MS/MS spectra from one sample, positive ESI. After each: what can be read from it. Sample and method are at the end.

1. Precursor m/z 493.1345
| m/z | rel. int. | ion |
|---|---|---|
| 85.0272 | 3 |  |
| 105.0172 | 4 |  |
| 109.0284 | 3 |  |
| 127.0375 | 9 | C6H7O3+ |
| 145.0482 | 4 | C6H9O4+ |
| 159.0281 | 3 |  |
| 175.0377 | 15 | C10H7O3+ |
| 176.0421 | 2 |  |
| 187.0394 | 3 |  |
| 203.0690 | 11 | C12H11O3+ |
| 215.0686 | 2 |  |
| 217.0857 | 3 |  |
| 227.0695 | 21 | C14H11O3+ |
| 228.0712 | 3 |  |
| 229.0833 | 6 | C14H13O3+ |
| 231.0469 | 7 | C9H11O7+ |
| 245.0800 | 100 | C14H13O4+ |
| 246.0843 | 18 |  |
| 273.0738 | 7 | C15H13O5+ |
| 274.0773 | 2 |  |
| 287.0907 | 5 | C16H15O5+ |
| 288.0954 | 2 |  |
| 493.1307 | 16 | C23H25O12+ (precursor) |
-> Composition C23H25O12+; not identified further. Class: Coumarins and derivatives. Confidence 0.99. RT = 174 s

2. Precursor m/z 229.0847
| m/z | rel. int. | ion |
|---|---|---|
| 85.0270 | 2 | C4H5O2+ |
| 87.0446 | 2 | C4H7O2+ |
| 117.0708 | 2 |  |
| 123.0050 | 2 |  |
| 143.1701 | 2 |  |
| 147.0419 | 3 | C9H7O2+ (C5H6O lost) |
| 152.0649 | 3 |  |
| 155.0840 | 4 | C12H11+ (C2H2O3 lost) |
| 158.0693 | 2 |  |
| 159.0439 | 9 | C10H7O2+ (C4H6O lost) |
| 165.0114 | 2 |  |
| 169.0656 | 2 |  |
| 171.0421 | 3 | C11H7O2+ (C3H6O lost) |
| 173.0599 | 2 | C11H9O2+ (C3H4O lost) |
| 173.0931 | 2 |  |
| 175.0369 | 12 | C10H7O3+ (C4H6 lost) |
| 176.0456 | 3 |  |
| 183.0777 | 3 | C13H11O+ (CH2O2 lost) |
| 186.0670 | 3 |  |
| 187.0395 | 8 |  |
| 187.0743 | 6 | C12H11O2+ (C2H2O lost) |
| 201.0524 | 4 | C12H9O3+ (C2H4 lost) |
| 206.1026 | 2 |  |
| 212.0839 | 2 |  |
| 213.0546 | 6 | C13H9O3+ (CH4 lost) |
| 214.0270 | 2 |  |
| 214.0599 | 5 |  |
| 229.0835 | 100 | C14H13O3+ (precursor) |
-> Likely formula C14H12O3 ([M+H]+, ion C14H13O3+). Confidence 0.92. RT = 190 s.
Structure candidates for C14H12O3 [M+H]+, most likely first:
  angenomalin, C=C(C)C1Cc2c(ccc3ccc(=O)oc23)O1 (0.07)
  Xanthyletin, CC1(C)C=Cc2cc3ccc(=O)oc3cc2O1 (0.06)
  Seselin, CC1(C)C=Cc2c(ccc3ccc(=O)oc23)O1 (0.05)
  other (0.82)

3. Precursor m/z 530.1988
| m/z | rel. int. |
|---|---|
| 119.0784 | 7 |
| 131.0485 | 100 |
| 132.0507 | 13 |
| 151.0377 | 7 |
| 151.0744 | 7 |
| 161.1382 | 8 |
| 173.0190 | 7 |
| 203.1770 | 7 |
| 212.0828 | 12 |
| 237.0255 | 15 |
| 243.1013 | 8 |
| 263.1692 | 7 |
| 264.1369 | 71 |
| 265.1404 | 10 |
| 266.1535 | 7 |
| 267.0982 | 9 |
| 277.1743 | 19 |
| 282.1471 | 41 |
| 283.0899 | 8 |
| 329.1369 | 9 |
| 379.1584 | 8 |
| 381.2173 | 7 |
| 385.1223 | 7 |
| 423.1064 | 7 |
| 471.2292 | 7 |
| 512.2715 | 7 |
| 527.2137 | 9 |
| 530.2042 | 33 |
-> No confident match or formula. RT = 236 s

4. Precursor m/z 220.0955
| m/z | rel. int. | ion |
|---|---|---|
| 105.0311 | 1 |  |
| 107.0826 | 2 |  |
| 111.0795 | 1 |  |
| 130.0615 | 5 |  |
| 131.0717 | 5 |  |
| 135.1185 | 1 |  |
| 149.0959 | 1 |  |
| 155.0579 | 1 |  |
| 157.0201 | 1 |  |
| 158.0549 | 1 |  |
| 158.9945 | 1 |  |
| 159.0674 | 36 |  |
| 160.0732 | 5 |  |
| 162.0551 | 3 | C9H8NO2+ (C3H6O lost) |
| 163.0536 | 1 |  |
| 175.0203 | 1 |  |
| 176.0696 | 6 | C10H10NO2+ (C2H4O lost) |
| 186.0546 | 3 | C11H8NO2+ (CH6O lost) |
| 187.0620 | 12 |  |
| 188.0656 | 2 |  |
| 190.0502 | 2 | C10H8NO3+ (C2H6 lost) |
| 198.0950 | 1 |  |
| 204.0623 | 3 | C11H10NO3+ (CH4 lost) |
| 205.0073 | 1 |  |
| 205.0390 | 2 |  |
| 205.0722 | 18 |  |
| 206.0781 | 1 |  |
| 220.0957 | 100 | C12H14NO3+ (precursor) |
-> Composition C12H14NO3+; not identified further. Confidence 1.00. RT = 230 s

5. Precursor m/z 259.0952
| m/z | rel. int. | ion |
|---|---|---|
| 131.0487 | 1 | C9H7O+ |
| 161.0561 | 3 |  |
| 162.0310 | 2 |  |
| 171.0793 | 2 | C12H11O+ (C3H4O3 lost) |
| 172.0831 | 1 |  |
| 174.0312 | 2 |  |
| 177.0534 | 2 | C10H9O3+ (C5H6O lost) |
| 189.0545 | 4 | C11H9O3+ (C4H6O lost) |
| 190.0248 | 4 |  |
| 199.0751 | 7 | C13H11O2+ (C2H4O2 lost) |
| 200.0808 | 2 |  |
| 201.0538 | 3 | C12H9O3+ (C3H6O lost) |
| 202.0281 | 2 |  |
| 203.1035 | 2 | C13H15O2+ (C2O2 lost) |
| 205.0478 | 22 | C11H9O4+ (C4H6 lost) |
| 206.0508 | 2 |  |
| 207.0612 | 1 |  |
| 209.0606 | 2 |  |
| 212.0477 | 2 |  |
| 217.0489 | 6 | C12H9O4+ (C3H6 lost) |
| 217.0851 | 4 | C13H13O3+ (C2H2O lost) |
| 227.0692 | 6 | C14H11O3+ (CH4O lost) |
| 228.0770 | 2 |  |
| 229.0461 | 7 | C13H9O4+ (C2H6 lost) |
| 230.0537 | 2 |  |
| 231.0680 | 2 |  |
| 244.0742 | 2 |  |
| 259.0951 | 100 | C15H15O4+ (precursor) |
-> Composition C15H15O4+; not identified further. Confidence 1.00. RT = 280 s

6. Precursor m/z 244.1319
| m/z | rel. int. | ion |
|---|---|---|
| 134.0593 | 12 | C8H8NO+ |
| 160.0737 | 4 | C10H10NO+ (C5H8O lost) |
| 188.0693 | 100 | C11H10NO2+ (C4H8 lost) |
| 189.0736 | 8 |  |
| 244.1325 | 58 | C15H18NO2+ (precursor) |
-> Likely formula C15H17NO2 ([M+H]+, ion C15H18NO2+). Class: Quinolines and derivatives. Confidence 0.99. RT = 291 s.
Structure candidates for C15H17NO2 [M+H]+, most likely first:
  Cn1c(=O)c2c(c3ccccc31)OC(C)(C)CC2 (0.20)
  other (0.80)

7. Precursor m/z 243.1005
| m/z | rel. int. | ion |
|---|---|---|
| 117.0677 | 2 | C9H9+ |
| 131.0458 | 7 |  |
| 133.0592 | 2 |  |
| 147.0435 | 2 | C9H7O2+ (C6H8O lost) |
| 155.0871 | 2 |  |
| 159.0451 | 5 |  |
| 172.0885 | 3 |  |
| 173.0567 | 2 |  |
| 175.0384 | 8 | C10H7O3+ (C5H8 lost) |
| 184.0877 | 2 |  |
| 185.0622 | 4 |  |
| 187.0369 | 3 | C11H7O3+ (C4H8 lost) |
| 188.0420 | 2 |  |
| 189.0537 | 16 | C11H9O3+ (C4H6 lost) |
| 190.0527 | 2 |  |
| 200.0483 | 2 |  |
| 200.0865 | 2 |  |
| 201.0547 | 7 | C12H9O3+ (C3H6 lost) |
| 201.0885 | 2 | C13H13O2+ (C2H2O lost) |
| 211.0741 | 4 | C14H11O2+ (CH4O lost) |
| 212.0789 | 2 |  |
| 213.0541 | 5 | C13H9O3+ (C2H6 lost) |
| 214.0641 | 3 |  |
| 215.0721 | 2 |  |
| 215.1084 | 3 |  |
| 227.0724 | 2 |  |
| 228.0766 | 5 |  |
| 243.1008 | 100 | C15H15O3+ (precursor) |
-> Composition C15H15O3+; not identified further. Class: Coumarins and derivatives. Confidence 1.00. RT = 236 s

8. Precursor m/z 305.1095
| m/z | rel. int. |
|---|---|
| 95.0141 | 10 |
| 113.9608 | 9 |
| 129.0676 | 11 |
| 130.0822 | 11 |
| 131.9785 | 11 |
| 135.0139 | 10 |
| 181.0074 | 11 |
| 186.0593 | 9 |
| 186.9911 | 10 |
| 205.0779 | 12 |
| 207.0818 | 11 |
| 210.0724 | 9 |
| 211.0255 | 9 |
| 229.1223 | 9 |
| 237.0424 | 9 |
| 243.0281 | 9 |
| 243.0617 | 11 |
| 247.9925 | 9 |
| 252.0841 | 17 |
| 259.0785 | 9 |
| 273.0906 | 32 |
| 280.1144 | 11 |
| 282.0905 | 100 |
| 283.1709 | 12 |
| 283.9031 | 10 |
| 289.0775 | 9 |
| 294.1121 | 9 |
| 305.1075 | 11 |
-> Not annotated. RT = 289 s

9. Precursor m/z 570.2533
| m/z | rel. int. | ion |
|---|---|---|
| 85.0273 | 6 | C4H5O2+ |
| 129.0506 | 4 |  |
| 147.0640 | 7 | C6H11O4+ |
| 160.0725 | 10 |  |
| 176.0706 | 33 | C10H10NO2+ |
| 177.0715 | 4 |  |
| 188.0694 | 45 | C11H10NO2+ |
| 189.0697 | 5 | C15H9+ |
| 207.0570 | 2 |  |
| 211.0989 | 2 |  |
| 226.1206 | 8 | C15H16NO+ |
| 227.1194 | 3 |  |
| 244.1313 | 49 | C15H18NO2+ |
| 245.1362 | 9 |  |
| 262.1422 | 100 | C15H20NO3+ |
| 263.1464 | 16 |  |
| 264.1499 | 3 |  |
| 424.1975 | 9 | C21H30NO8+ |
| 567.1481 | 2 |  |
| 567.2436 | 3 |  |
| 567.2748 | 2 |  |
| 568.2028 | 2 |  |
-> Likely formula C27H39NO12 ([M+H]+, ion C27H40NO12+). Confidence 0.95. RT = 201 s

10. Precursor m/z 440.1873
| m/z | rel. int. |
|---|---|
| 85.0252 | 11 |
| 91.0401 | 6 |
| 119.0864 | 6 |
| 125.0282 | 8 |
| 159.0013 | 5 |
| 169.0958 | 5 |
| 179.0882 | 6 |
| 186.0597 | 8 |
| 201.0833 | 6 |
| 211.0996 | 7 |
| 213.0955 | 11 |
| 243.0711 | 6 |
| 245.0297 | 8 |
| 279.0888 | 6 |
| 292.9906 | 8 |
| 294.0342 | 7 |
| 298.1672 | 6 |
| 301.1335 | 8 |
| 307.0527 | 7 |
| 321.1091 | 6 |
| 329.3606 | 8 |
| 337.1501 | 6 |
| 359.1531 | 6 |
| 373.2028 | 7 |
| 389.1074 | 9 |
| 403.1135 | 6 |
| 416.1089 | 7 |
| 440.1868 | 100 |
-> No confident match or formula. RT = 244 s

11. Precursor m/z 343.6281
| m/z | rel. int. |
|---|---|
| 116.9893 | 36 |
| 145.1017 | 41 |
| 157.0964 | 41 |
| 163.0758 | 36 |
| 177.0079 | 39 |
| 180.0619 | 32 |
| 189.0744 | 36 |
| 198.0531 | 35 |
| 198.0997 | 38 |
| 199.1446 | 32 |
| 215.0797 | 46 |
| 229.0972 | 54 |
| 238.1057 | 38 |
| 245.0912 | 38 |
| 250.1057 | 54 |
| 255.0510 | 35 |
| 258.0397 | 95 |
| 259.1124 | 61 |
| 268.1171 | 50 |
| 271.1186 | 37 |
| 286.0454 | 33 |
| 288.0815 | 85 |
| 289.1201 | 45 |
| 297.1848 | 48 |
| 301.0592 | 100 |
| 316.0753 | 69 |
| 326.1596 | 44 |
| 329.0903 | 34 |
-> Unknown. RT = 227 s

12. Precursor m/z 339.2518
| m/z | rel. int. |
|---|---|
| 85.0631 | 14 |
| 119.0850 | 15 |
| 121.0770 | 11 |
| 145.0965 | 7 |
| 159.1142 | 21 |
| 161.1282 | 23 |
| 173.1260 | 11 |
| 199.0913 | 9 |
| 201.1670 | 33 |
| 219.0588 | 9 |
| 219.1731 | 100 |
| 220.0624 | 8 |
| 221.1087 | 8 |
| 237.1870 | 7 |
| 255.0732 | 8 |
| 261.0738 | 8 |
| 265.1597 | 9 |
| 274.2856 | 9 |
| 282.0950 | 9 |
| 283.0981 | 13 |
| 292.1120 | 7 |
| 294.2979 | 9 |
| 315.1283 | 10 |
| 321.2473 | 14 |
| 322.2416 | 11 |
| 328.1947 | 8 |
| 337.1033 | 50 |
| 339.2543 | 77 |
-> No confident match or formula. RT = 258 s

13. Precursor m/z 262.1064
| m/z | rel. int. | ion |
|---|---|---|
| 117.0713 | 2 |  |
| 184.0514 | 2 |  |
| 187.0363 | 7 | C11H7O3+ (C3H9NO lost) |
| 203.0699 | 22 | C12H11O3+ (C2H5NO lost) |
| 212.0469 | 4 |  |
| 227.0704 | 8 | C14H11O3+ (H2O + NH3 lost) |
| 230.0562 | 3 |  |
| 245.0804 | 100 | C14H13O4+ (NH3 lost) |
| 246.0823 | 18 |  |
-> Composition C14H16NO4+; not identified further. Confidence 1.00. RT = 232 s

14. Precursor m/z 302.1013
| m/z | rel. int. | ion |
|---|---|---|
| 137.0587 | 2 | C8H9O2+ |
| 170.0621 | 3 |  |
| 178.0815 | 2 |  |
| 209.0815 | 2 |  |
| 214.0808 | 2 |  |
| 214.1195 | 2 | C14H16NO+ (C2O4 lost) |
| 219.0910 | 2 |  |
| 226.0510 | 2 |  |
| 240.0685 | 2 |  |
| 241.0731 | 14 |  |
| 242.0741 | 2 |  |
| 242.1123 | 3 |  |
| 243.0489 | 2 |  |
| 244.0597 | 4 | C13H10NO4+ (C3H6O lost) |
| 248.9296 | 2 |  |
| 257.0653 | 3 |  |
| 259.1026 | 2 |  |
| 265.0547 | 2 |  |
| 267.3088 | 2 |  |
| 269.0669 | 18 |  |
| 270.0915 | 2 |  |
| 272.0524 | 4 | C14H10NO5+ (C2H6 lost) |
| 283.0946 | 2 |  |
| 284.1629 | 5 |  |
| 286.0721 | 5 |  |
| 287.0772 | 37 |  |
| 288.0737 | 6 |  |
| 302.1003 | 100 | C16H16NO5+ (precursor) |
-> Likely formula C16H15NO5 ([M+H]+, ion C16H16NO5+). Class: Quinolines and derivatives. Confidence 0.92. RT = 262 s.
Structure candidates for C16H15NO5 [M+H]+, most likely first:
  Citpressine I, COc1cc(O)c2c(=O)c3ccc(O)c(OC)c3n(C)c2c1 (0.15)
  grandisine I, COc1cc(O)c2c(=O)c3ccc(OC)c(O)c3n(C)c2c1 (0.05)
  other (0.80)

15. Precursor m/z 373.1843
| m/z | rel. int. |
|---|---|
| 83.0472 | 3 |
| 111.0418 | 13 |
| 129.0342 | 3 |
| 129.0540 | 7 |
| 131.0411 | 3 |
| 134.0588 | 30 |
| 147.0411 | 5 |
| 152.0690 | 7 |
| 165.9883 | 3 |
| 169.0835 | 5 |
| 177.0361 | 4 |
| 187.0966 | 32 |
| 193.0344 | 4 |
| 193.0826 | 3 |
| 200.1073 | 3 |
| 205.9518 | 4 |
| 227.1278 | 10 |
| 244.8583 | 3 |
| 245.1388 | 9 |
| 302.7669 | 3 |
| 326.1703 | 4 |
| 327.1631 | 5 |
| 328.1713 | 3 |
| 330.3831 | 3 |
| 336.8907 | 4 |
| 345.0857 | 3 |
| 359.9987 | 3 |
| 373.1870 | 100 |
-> Unknown. RT = 314 s

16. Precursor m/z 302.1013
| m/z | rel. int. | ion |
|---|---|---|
| 201.0421 | 2 |  |
| 216.0688 | 1 |  |
| 244.0577 | 7 | C13H10NO4+ (C3H6O lost) |
| 245.0608 | 1 |  |
| 257.0674 | 2 |  |
| 258.0754 | 2 | C14H12NO4+ (C2H4O lost) |
| 259.0808 | 2 |  |
| 272.0532 | 6 | C14H10NO5+ (C2H6 lost) |
| 286.0692 | 4 | C15H12NO5+ (CH4 lost) |
| 287.0774 | 48 |  |
| 288.0800 | 5 |  |
| 302.1010 | 100 | C16H16NO5+ (precursor) |
-> Likely formula C16H15NO5 ([M+H]+, ion C16H16NO5+). Class: Quinolines and derivatives. Confidence 1.00. RT = 293 s.
Structure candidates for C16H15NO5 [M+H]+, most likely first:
  Citpressine I, COc1cc(O)c2c(=O)c3ccc(O)c(OC)c3n(C)c2c1 (0.32)
  grandisine I, COc1cc(O)c2c(=O)c3ccc(OC)c(O)c3n(C)c2c1 (0.09)
  other (0.59)

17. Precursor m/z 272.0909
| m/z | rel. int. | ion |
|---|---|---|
| 186.0531 | 2 | C11H8NO2+ (C4H6O2 lost) |
| 199.0634 | 1 |  |
| 200.0717 | 1 |  |
| 201.0775 | 1 |  |
| 214.0471 | 2 | C12H8NO3+ (C3H6O lost) |
| 227.0565 | 1 |  |
| 228.0636 | 1 | C13H10NO3+ (C2H4O lost) |
| 229.0716 | 4 |  |
| 230.0775 | 1 |  |
| 244.0936 | 1 |  |
| 250.9416 | 1 |  |
| 257.0087 | 1 |  |
| 257.0674 | 20 |  |
| 258.0645 | 2 |  |
| 272.0904 | 100 | C15H14NO4+ (precursor) |
-> Likely formula C15H13NO4 ([M+H]+, ion C15H14NO4+). Confidence 0.98. RT = 298 s.
Structure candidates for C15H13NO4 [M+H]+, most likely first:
  6,8-dimethoxy-3-methyl-9H-carbazole-1,4-dione, COc1cc(OC)c2[nH]c3c(c2c1)C(=O)C(C)=CC3=O (0.10)
  5,7-dimethoxy-3-methyl-9H-carbazole-1,4-dione, COc1cc(OC)c2c3c([nH]c2c1)C(=O)C=C(C)C3=O (0.07)
  3,6-dimethoxy-2-methyl-9H-carbazole-1,4-dione, COC1=C(C)C(=O)c2[nH]c3ccc(OC)cc3c2C1=O (0.04)
  8-hydroxy-3,7-dimethoxy-4-methylindeno[1,2-b]pyridin-5-one, COc1cc2c(cc1O)-c1ncc(OC)c(C)c1C2=O (0.03)
  other (0.76)

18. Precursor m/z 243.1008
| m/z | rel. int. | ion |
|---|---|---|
| 115.0544 | 1 | C9H7+ |
| 131.0478 | 2 | C9H7O+ |
| 145.0624 | 2 | C10H9O+ (C5H6O2 lost) |
| 159.0417 | 4 | C10H7O2+ (C5H8O lost) |
| 159.0820 | 1 |  |
| 161.0577 | 2 | C10H9O2+ (C5H6O lost) |
| 171.0463 | 2 |  |
| 173.0585 | 4 | C11H9O2+ (C4H6O lost) |
| 173.0950 | 2 | C12H13O+ (C3H2O2 lost) |
| 175.0376 | 10 | C10H7O3+ (C5H8 lost) |
| 176.0485 | 1 |  |
| 184.0862 | 3 |  |
| 187.0383 | 3 | C11H7O3+ (C4H8 lost) |
| 187.1092 | 2 | C13H15O+ (C2O2 lost) |
| 188.0464 | 1 |  |
| 189.0551 | 8 |  |
| 197.0572 | 2 | C13H9O2+ (C2H6O lost) |
| 201.0529 | 5 | C12H9O3+ (C3H6 lost) |
| 203.0669 | 1 |  |
| 211.0785 | 1 |  |
| 212.0844 | 4 |  |
| 213.0531 | 5 | C13H9O3+ (C2H6 lost) |
| 214.0606 | 1 |  |
| 215.1084 | 2 |  |
| 225.0927 | 1 |  |
| 228.0766 | 5 |  |
| 229.0785 | 2 |  |
| 243.1009 | 100 | C15H15O3+ (precursor) |
-> Composition C15H15O3+; not identified further. Class: Coumarins and derivatives. Confidence 1.00. RT = 237 s

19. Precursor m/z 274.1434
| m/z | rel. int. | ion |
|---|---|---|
| 116.0528 | 3 |  |
| 144.0817 | 2 |  |
| 146.0583 | 2 |  |
| 167.0931 | 2 |  |
| 172.0778 | 4 |  |
| 180.0794 | 4 | C13H10N+ (C3H10O3 lost) |
| 181.0912 | 2 |  |
| 183.0695 | 2 |  |
| 188.0687 | 4 | C11H10NO2+ (C5H10O lost) |
| 196.1125 | 4 |  |
| 198.9300 | 3 |  |
| 202.0852 | 8 | C12H12NO2+ (C4H8O lost) |
| 209.0815 | 3 |  |
| 213.0656 | 2 |  |
| 224.1046 | 14 | C15H14NO+ (CH6O2 lost) |
| 226.0858 | 39 | C14H12NO2+ (C2H8O lost) |
| 227.0884 | 6 |  |
| 229.0820 | 2 |  |
| 238.1208 | 3 |  |
| 241.1089 | 7 |  |
| 242.1068 | 2 |  |
| 256.1314 | 100 | C16H18NO2+ (H2O lost) |
| 257.1368 | 10 |  |
| 274.1442 | 13 | C16H20NO3+ (precursor) |
-> Composition C16H20NO3+; not identified further. Class: Quinolines and derivatives. Confidence 1.00. RT = 264 s

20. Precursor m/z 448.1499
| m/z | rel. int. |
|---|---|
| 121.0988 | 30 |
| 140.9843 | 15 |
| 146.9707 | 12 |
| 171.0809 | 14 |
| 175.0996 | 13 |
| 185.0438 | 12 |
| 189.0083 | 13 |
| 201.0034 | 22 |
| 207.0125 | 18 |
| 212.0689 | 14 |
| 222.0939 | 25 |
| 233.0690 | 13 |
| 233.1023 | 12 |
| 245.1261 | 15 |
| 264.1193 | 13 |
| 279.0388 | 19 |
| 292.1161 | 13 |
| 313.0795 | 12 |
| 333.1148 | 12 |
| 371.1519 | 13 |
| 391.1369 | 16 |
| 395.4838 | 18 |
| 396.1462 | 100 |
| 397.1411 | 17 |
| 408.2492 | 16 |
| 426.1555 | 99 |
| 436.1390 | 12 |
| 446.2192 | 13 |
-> Not annotated. RT = 250 s

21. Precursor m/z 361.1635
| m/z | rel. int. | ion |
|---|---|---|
| 131.0838 | 8 | C10H11+ |
| 146.9972 | 10 |  |
| 155.0442 | 7 |  |
| 176.0481 | 8 |  |
| 187.0864 | 7 |  |
| 189.0500 | 11 |  |
| 206.0376 | 10 |  |
| 218.1051 | 17 |  |
| 224.1205 | 8 |  |
| 231.0284 | 9 | C12H7O5+ |
| 232.0363 | 22 |  |
| 233.0445 | 81 | C12H9O5+ |
| 245.0851 | 14 |  |
| 247.0552 | 57 |  |
| 248.0643 | 13 |  |
| 259.0938 | 22 | C15H15O4+ |
| 259.1740 | 8 |  |
| 273.1126 | 8 | C16H17O4+ (C4H8O2 lost) |
| 287.0874 | 11 | C16H15O5+ (C4H10O lost) |
| 288.1469 | 7 |  |
| 289.1039 | 100 | C16H17O5+ (C4H8O lost) |
| 290.1113 | 13 |  |
| 301.1443 | 10 |  |
| 310.1287 | 13 |  |
| 315.1600 | 45 |  |
| 326.2110 | 7 |  |
| 359.2373 | 7 |  |
| 361.1625 | 35 | C20H25O6+ (precursor) |
-> Likely formula C20H24O6 ([M+H]+, ion C20H25O6+). Confidence 0.91. RT = 300 s

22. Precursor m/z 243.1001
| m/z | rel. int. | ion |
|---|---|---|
| 117.0664 | 2 |  |
| 128.0602 | 1 |  |
| 129.0697 | 2 | C10H9+ |
| 131.0477 | 7 | C9H7O+ |
| 144.8989 | 1 |  |
| 145.0661 | 2 |  |
| 155.0591 | 1 |  |
| 157.0595 | 1 |  |
| 159.0424 | 2 | C10H7O2+ (C5H8O lost) |
| 160.0541 | 1 |  |
| 171.0442 | 2 | C11H7O2+ (C4H8O lost) |
| 173.0577 | 3 | C11H9O2+ (C4H6O lost) |
| 175.0358 | 3 |  |
| 185.0583 | 1 | C12H9O2+ (C3H6O lost) |
| 186.0629 | 2 |  |
| 187.0371 | 11 | C11H7O3+ (C4H8 lost) |
| 188.0707 | 1 |  |
| 189.0534 | 26 | C11H9O3+ (C4H6 lost) |
| 190.0545 | 3 |  |
| 191.0547 | 2 |  |
| 199.0407 | 1 |  |
| 201.0537 | 13 | C12H9O3+ (C3H6 lost) |
| 203.0715 | 4 |  |
| 211.0686 | 2 |  |
| 212.0891 | 1 |  |
| 213.0540 | 3 | C13H9O3+ (C2H6 lost) |
| 215.1125 | 1 |  |
| 243.1001 | 100 | C15H15O3+ (precursor) |
-> Composition C15H15O3+; not identified further. Class: Coumarins and derivatives. Confidence 1.00. RT = 235 s

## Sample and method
Species: Citrus sinensis
Mass spectrometer: maXis 4G
Preparation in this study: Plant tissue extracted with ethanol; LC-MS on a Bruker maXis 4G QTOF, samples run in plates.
Material: Leaf
Strain: Valencia
Genotype: rootstock: Swingle
Hlb disease rating: 3
Study: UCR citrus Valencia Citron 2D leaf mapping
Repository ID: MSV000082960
